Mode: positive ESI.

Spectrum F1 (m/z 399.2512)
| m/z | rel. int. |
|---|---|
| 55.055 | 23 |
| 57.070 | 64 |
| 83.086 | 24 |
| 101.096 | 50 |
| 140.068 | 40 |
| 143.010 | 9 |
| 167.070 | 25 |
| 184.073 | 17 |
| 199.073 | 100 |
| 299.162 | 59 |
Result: Tri(butoxyethyl)phosphate, CCCCOCCOP(=O)(OCCOCCCC)OCCOCCCC or a close isomer (C18H39O7P, [M+H]+). Observed at 125 s.
Ranked candidates for C18H39O7P [M+H]+: Tri(butoxyethyl)phosphate, CCCCOCCOP(=O)(OCCOCCCC)OCCOCCCC: 0.46; not listed: 0.54
Annotated peaks: 299.162: C12H28O6P+; 199.073: C6H16O5P+; 184.073: C9H12O4+•; 167.070: C9H11O3+; 143.010: C2H8O5P+; 101.096: C6H13O+; 83.086: C6H11+; 57.070: C4H9+; 55.055: C4H7+

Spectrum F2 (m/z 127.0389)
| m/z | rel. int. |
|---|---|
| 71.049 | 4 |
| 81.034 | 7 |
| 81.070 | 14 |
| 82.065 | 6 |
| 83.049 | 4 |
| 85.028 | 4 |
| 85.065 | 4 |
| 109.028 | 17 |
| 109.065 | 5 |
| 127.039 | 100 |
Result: The ion is C6H7O3+. Observed at 122 s.
Annotated peaks: 127.039: precursor; 109.028: C6H5O2+ (loss of H2O); 85.028: C4H5O2+ (loss of C2H2O); 83.049: C5H7O+ (loss of CO2); 81.034: C5H5O+ (loss of CH2O2); 71.049: C4H7O+ (loss of C2O2)

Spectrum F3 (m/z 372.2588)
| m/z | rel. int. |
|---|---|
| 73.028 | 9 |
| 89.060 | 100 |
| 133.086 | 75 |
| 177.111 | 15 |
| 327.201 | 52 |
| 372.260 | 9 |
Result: C16H38NO8+; most likely C16H34O8 as [M+NH4]+. No structure assigned. Likely class: Organooxygen compounds. Observed at 126 s.
Ranked candidates for C16H34O8 [M+NH4]+: CCOCCOCCOCCOCCOCCOCCOCCO: 0.20; not listed: 0.80
Annotated peaks: 372.260: precursor; 327.201: C14H31O8+ (loss of C2H7N); 177.111: C8H17O4+; 133.086: C6H13O3+; 89.060: C4H9O2+; 73.028: C3H5O2+

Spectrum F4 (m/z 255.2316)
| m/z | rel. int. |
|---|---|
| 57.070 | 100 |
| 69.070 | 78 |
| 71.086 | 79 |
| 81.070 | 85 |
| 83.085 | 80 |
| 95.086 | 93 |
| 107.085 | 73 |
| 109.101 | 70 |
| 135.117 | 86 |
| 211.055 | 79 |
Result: The ion is C16H31O2+. Observed at 118 s.
Annotated peaks: 135.117: C10H15+; 109.101: C8H13+; 107.085: C8H11+; 95.086: C7H11+; 83.085: C6H11+; 81.070: C6H9+; 71.086: C5H11+; 69.070: C5H9+; 57.070: C4H9+

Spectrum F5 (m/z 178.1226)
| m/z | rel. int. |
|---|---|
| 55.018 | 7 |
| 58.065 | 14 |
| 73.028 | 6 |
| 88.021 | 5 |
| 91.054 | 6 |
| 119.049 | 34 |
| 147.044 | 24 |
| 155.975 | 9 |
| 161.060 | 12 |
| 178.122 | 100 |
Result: The ion is C11H16NO+. Observed at 118 s.
Ranked candidates for C11H16NO [M]+: trimethyl(phenacyl)azanium, C[N+](C)(C)CC(=O)c1ccccc1: 0.33; not listed: 0.67
Annotated peaks: 178.122: precursor; 119.049: C8H7O+ (loss of C3H9N); 91.054: C7H7+ (loss of C4H9NO); 58.065: C3H8N+; 55.018: C3H3O+

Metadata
Source given for the study: built environment
Mass spectrometer: Q Exactive
Method: C18 positive ESI Q Exactive Plus
Material: plastic surface swab
Setting: office building
Surface location: cafe counter
Extract: 50% ethanol
Project: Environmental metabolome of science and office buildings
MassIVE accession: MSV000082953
